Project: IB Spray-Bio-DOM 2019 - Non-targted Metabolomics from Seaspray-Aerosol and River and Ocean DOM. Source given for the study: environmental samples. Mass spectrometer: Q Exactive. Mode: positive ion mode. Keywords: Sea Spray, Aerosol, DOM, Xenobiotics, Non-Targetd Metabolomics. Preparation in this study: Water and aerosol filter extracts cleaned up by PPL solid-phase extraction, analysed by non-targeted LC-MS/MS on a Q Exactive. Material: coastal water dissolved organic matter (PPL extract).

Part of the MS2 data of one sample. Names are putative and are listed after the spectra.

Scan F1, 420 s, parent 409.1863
Strong | 409.1852 [precursor]	215.1273 [C11H19O4+]
Medium | 391.1723	373.1617	345.1701 [C20H25O5+ (CH2O2 + H2O lost)]	331.1549 [C19H23O5+ (C2H6O3 lost)]	313.1438 [C19H21O4+ (C2H8O4 lost)]	271.1330 [C17H19O3+]	161.0962 [C11H13O+]	145.1011	135.0805 [C9H11O+]	133.1015 [C10H13+]	123.0806 [C8H11O+]	119.0857 [C9H11+]	109.0648 [C7H9O+]	107.0856 [C8H11+]	95.0856 [C7H11+]	81.0700 [C6H9+]
Scan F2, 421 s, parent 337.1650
Strong | 337.1641 [precursor]	320.1579	319.1906	319.1540 [C18H23O5+ (H2O lost)]	302.1471	301.1437 [C18H21O4+ (2 H2O lost)]	291.1593 [C17H23O4+ (CH2O2 lost)]	277.1441 [C16H21O4+ (C2H4O2 lost)]	273.1487 [C17H21O3+ (CH2O2 + H2O lost)]	259.1331 [C16H19O3+ (C2H6O3 lost)]	245.1540 [C16H21O2+ (C2H4O4 lost)]	231.1382 [C15H19O2+]	217.1225 [C14H17O2+]	213.1275 [C15H17O+]	171.1169 [C13H15+]	157.1014 [C12H13+]	119.0857 [C9H11+]	107.0856 [C8H11+]
Scan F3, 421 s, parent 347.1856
Strong | 347.1857 [precursor]	329.1754 [C20H25O4+ (H2O lost)]	329.1386	311.1648 [C20H23O3+ (2 H2O lost)]	301.1801 [C19H25O3+ (CH2O2 lost)]	301.1440 [C18H21O4+ (C2H6O lost)]	283.1695 [C19H23O2+ (CH2O2 + H2O lost)]	255.1385 [C17H19O2+ (C3H8O3 lost)]
Medium | 287.1646 [C18H23O3+ (C2H4O2 lost)]	286.9764	283.1336 [C18H19O3+ (C2H8O2 lost)]	269.1541 [C18H21O2+ (C2H6O3 lost)]	241.1228 [C16H17O2+]	227.1070 [C15H15O2+]	213.1275 [C15H17O+]	171.1167 [C13H15+]	157.1014 [C12H13+]	119.0857 [C9H11+]
Scan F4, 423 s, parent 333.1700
Strong | 333.1698 [precursor]	315.1595 [C19H23O4+ (H2O lost)]	287.1646 [C18H23O3+ (CH2O2 lost)]	269.1540 [C18H21O2+ (CH2O2 + H2O lost)]
Medium | 315.1959	315.1232	297.1491 [C19H21O3+ (2 H2O lost)]	273.1489 [C17H21O3+ (C2H4O2 lost)]	255.1384 [C17H19O2+ (C2H6O3 lost)]	241.1593 [C17H21O+ (C2H4O4 lost)]	227.1435 [C16H19O+]	185.1327 [C14H17+]	173.1327 [C13H17+]	171.1170 [C13H15+]	157.1014 [C12H13+]	119.0857 [C9H11+]	107.0855 [C8H11+]	95.0856 [C7H11+]
Scan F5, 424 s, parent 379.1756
Strong | 379.1745 [precursor]	361.2027	361.1646 [C20H25O6+ (H2O lost)]	343.1543 [C20H23O5+ (2 H2O lost)]	333.1696 [C19H25O5+ (CH2O2 lost)]	315.1593 [C19H23O4+ (CH2O2 + H2O lost)]	301.1439 [C18H21O4+ (C2H6O3 lost)]	297.1489 [C19H21O3+ (CH6O4 lost)]	287.1647 [C18H23O3+ (C2H4O4 lost)]	283.1333 [C18H19O3+ (C2H8O4 lost)]	273.1487 [C17H21O3+]	269.1536 [C18H21O2+]	255.1386 [C17H19O2+]	241.1228 [C16H17O2+]	171.1170 [C13H15+]	157.1014 [C12H13+]	119.0856 [C9H11+]	107.0855 [C8H11+]
Scan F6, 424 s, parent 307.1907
Strong | 307.1908 [precursor]	289.1800 [C18H25O3+ (H2O lost)]	289.1437	261.1490 [C16H21O3+ (C2H6O lost)]	249.1489 [C15H21O3+ (C3H6O lost)]	231.1382 [C15H19O2+ (C3H8O2 lost)]
Medium | 271.1694 [C18H23O2+ (2 H2O lost)]	247.1334 [C15H19O3+ (C3H8O lost)]	243.1385 [C16H19O2+ (C2H8O2 lost)]	229.1226 [C15H17O2+ (C3H10O2 lost)]	201.1276 [C14H17O+]	187.1120 [C13H15O+]	159.1170 [C12H15+]	151.0755 [C9H11O2+]	145.1012	141.0547 [C7H9O3+]	119.0857 [C9H11+]	109.0648 [C7H9O+]
Scan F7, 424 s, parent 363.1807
Strong | 363.1801 [precursor]	345.1698 [C20H25O5+ (H2O lost)]	327.1594 [C20H23O4+ (2 H2O lost)]	317.1752 [C19H25O4+ (CH2O2 lost)]	299.1646 [C19H23O3+ (CH2O2 + H2O lost)]	285.1491 [C18H21O3+ (C2H6O3 lost)]	281.1539 [C19H21O2+ (CH6O4 lost)]	271.1695 [C18H23O2+ (C2H4O4 lost)]	257.1538 [C17H21O2+]	107.0856 [C8H11+]
Medium | 303.1596 [C18H23O4+ (C2H4O2 lost)]	229.1221 [C15H17O2+]	225.1282 [C16H17O+]	173.0962 [C12H13O+]	145.1012	121.1013 [C9H13+]	119.0856 [C9H11+]	93.0700 [C7H9+]
Scan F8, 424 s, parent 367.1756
Strong | 367.1748 [precursor]	349.1646 [C19H25O6+ (H2O lost)]	331.1910	331.1541 [C19H23O5+ (2 H2O lost)]	321.1699 [C18H25O5+ (CH2O2 lost)]	307.1544 [C17H23O5+ (C2H4O2 lost)]	303.1597 [C18H23O4+ (CH2O2 + H2O lost)]	289.1440 [C17H21O4+ (C2H6O3 lost)]	271.1334 [C17H19O3+ (C2H8O4 lost)]	243.1382 [C16H19O2+]	229.1228 [C15H17O2+]	187.1118 [C13H15O+]	173.0962 [C12H13O+]	123.0806 [C8H11O+]	121.1013 [C9H13+]	119.0858 [C9H11+]	107.0857 [C8H11+]	95.0856 [C7H11+]

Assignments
F1 (409.1863): Likely formula C21H28O8 ([M+H]+, ion C21H29O8+).
F2 (337.1650): Likely formula C18H24O6 ([M+H]+, ion C18H25O6+).
F3 (347.1856): Ion formula C20H27O5+; adduct and structure open.
F4 (333.1700): Ion formula C19H25O5+; adduct and structure open.
F5 (379.1756): Likely formula C20H26O7 ([M+H]+, ion C20H27O7+).
F6 (307.1907): Ion formula C18H27O4+; adduct and structure open.
F7 (363.1807): Ion formula C20H27O6+; adduct and structure open.
F8 (367.1756): Ion formula C19H27O7+; adduct and structure open.
